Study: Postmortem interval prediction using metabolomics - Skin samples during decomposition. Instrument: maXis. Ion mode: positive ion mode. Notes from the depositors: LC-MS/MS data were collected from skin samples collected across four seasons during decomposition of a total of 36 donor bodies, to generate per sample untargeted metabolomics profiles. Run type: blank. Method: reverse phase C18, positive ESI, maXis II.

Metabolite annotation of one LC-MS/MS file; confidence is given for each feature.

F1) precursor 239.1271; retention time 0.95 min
> 50 %: m/z 163.0745 [C10H11O2+ (loss of C3H8O2)]
20–50 %: m/z 105.0331 [C7H5O+]	164.0774
5–20 %: m/z 83.0842 [C6H11+]	118.0943
≤ 5 %: m/z 221.1418
Which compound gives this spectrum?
C13H19O4+; most likely C13H18O4 as [M+H]+. No structure assigned.
Ranked candidates for C13H18O4 [M+H]+: 1-(2-hydroxypropoxy)propan-2-yl benzoate, CC(O)COCC(C)OC(=O)c1ccccc1: 30%; 3-(3-hydroxypropoxy)propyl benzoate, O=C(OCCCOCCCO)c1ccccc1: 12%; 2-(2-hydroxypropoxy)propyl benzoate, CC(O)COC(C)COC(=O)c1ccccc1: 6%; 1-(1-hydroxypropan-2-yloxy)propan-2-yl benzoate, CC(CO)OCC(C)OC(=O)c1ccccc1: 6%; 2-(1-hydroxypropan-2-yloxy)propyl benzoate, CC(CO)OC(C)COC(=O)c1ccccc1: 3%; none of these: 43%

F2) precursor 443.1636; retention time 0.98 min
> 50 %: m/z 233.0789
5–20 %: m/z 233.0360	234.0903	259.0382	261.1083 [C13H18NaO4+]	346.9711	161.1040
≤ 5 %: m/z 232.9698	235.0880	303.1898	164.1529
Identity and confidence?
The ion is C22H28NaO8+.

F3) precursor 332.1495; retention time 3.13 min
> 50 %: m/z 149.0610 [C9H9O2+]
20–50 %: m/z 150.0643
5–20 %: m/z 105.0344 [C7H5O+ benzoyl]	315.1263 [C18H19O5+ (loss of NH3)]	150.0452	245.1042	285.0454
≤ 5 %: m/z 316.1337	149.0118	151.8549	149.1535
Which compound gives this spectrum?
Best structure, with high confidence: Diethylene glycol dibenzoate, O=C(OCCOCCOC(=O)c1ccccc1)c1ccccc1 (C18H18O5, [M+NH4]+).
Ranked candidates for C18H18O5 [M+NH4]+: Diethylene glycol dibenzoate, O=C(OCCOCCOC(=O)c1ccccc1)c1ccccc1: 95%; none of these: 5%

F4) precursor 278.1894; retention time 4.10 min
> 50 %: m/z 278.1895 [precursor]
5–20 %: m/z 233.1319 [C18H17+ (loss of C2H7N)]	191.0810
≤ 5 %: m/z 117.0708 [C9H9+]	205.1008 [C16H13+ (loss of C4H11N)]	218.1108	105.0705 [C8H9+]	179.0870 [C14H11+ (loss of C6H13N)]	234.1358	91.0539 [C7H7+]	192.0886	178.0763	155.0849 [C12H11+]	193.0987	203.0870	219.1111	204.0891	206.1067
What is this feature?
The ion is C20H24N+.

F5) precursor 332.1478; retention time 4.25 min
> 50 %: m/z 149.0597 [C9H9O2+]
5–20 %: m/z 149.0320	315.1233 [C18H19O5+ (loss of NH3)]	150.0594	149.0076	151.0605 [C5H11O5+]	316.1259	178.9974	105.0331 [C7H5O+ benzoyl]
≤ 5 %: m/z 273.0572	233.0153	215.0245	279.1708
Identity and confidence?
Best structure, with high confidence: Diethylene glycol dibenzoate, O=C(OCCOCCOC(=O)c1ccccc1)c1ccccc1 (C18H18O5, [M+NH4]+).
Ranked candidates for C18H18O5 [M+NH4]+: Diethylene glycol dibenzoate, O=C(OCCOCCOC(=O)c1ccccc1)c1ccccc1: 93%; none of these: 7%

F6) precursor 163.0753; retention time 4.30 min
> 50 %: m/z 163.0757 [precursor]
5–20 %: m/z 106.0418	105.0346 [C7H5O+ (loss of C3H6O)]	138.1035	136.0821
≤ 5 %: m/z 91.0138
What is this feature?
The ion is C10H11O2+. Possibly formed in the source.

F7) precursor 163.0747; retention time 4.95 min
> 50 %: m/z 163.0771 [precursor]
5–20 %: m/z 105.0338 [C7H5O+ (loss of C3H6O)]
≤ 5 %: m/z 106.0365
Identity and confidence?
The ion is C10H11O2+.
Ranked candidates for C10H10O2 [M+H]+: Benzoylacetone, CC(=O)CC(=O)c1ccccc1: 29%; Allyl benzoate, C=CCOC(=O)c1ccccc1: 21%; none of these: 50%

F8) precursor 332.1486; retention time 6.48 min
> 50 %: m/z 149.0600 [C9H9O2+]
20–50 %: m/z 150.0606
5–20 %: m/z 149.0038	315.1194 [C18H19O5+ (loss of NH3)]	275.2471	313.2052
≤ 5 %: m/z 197.0311	150.1564
What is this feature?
Best structure, with high confidence: Diethylene glycol dibenzoate, O=C(OCCOCCOC(=O)c1ccccc1)c1ccccc1 (C18H18O5, [M+NH4]+). Class: Benzene and substituted derivatives.
Ranked candidates for C18H18O5 [M+NH4]+: Diethylene glycol dibenzoate, O=C(OCCOCCOC(=O)c1ccccc1)c1ccccc1: 94%; none of these: 6%

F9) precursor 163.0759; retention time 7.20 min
> 50 %: m/z 163.0770 [precursor]
5–20 %: m/z 105.0340 [C7H5O+ (loss of C3H6O)]	93.0714 [C7H9+ (loss of C3H2O2)]
≤ 5 %: m/z 106.0401
Identity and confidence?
The ion is C10H11O2+. Possibly formed in the source.

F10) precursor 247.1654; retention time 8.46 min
> 50 %: m/z 124.0870 [C6H10N3+]
5–20 %: m/z 80.9512	165.1149 [C8H13N4+ (loss of C4H6N2)]	76.0535	93.0485	245.1246
Annotation?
The ion is C12H19N6+.

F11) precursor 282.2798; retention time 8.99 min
> 50 %: m/z 282.2759	265.2534 [C18H33O+ (loss of NH3)]
5–20 %: m/z 280.2119	242.1082	247.2415 [C18H31+ (loss of H2O + NH3)]	167.1426 [C11H19O+]
Best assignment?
The ion is C18H36NO+.

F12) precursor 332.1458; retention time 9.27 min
> 50 %: m/z 149.0598 [C9H9O2+]
20–50 %: m/z 149.0276	150.0662
5–20 %: m/z 156.0642 [C7H10NO3+]	149.1644	329.9178	151.0981 [C6H15O4+]	292.0772	315.1032
Best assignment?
The ion is C18H22NO5+.
Ranked candidates for C18H18O5 [M+NH4]+: Diethylene glycol dibenzoate, O=C(OCCOCCOC(=O)c1ccccc1)c1ccccc1: 30%; none of these: 70%
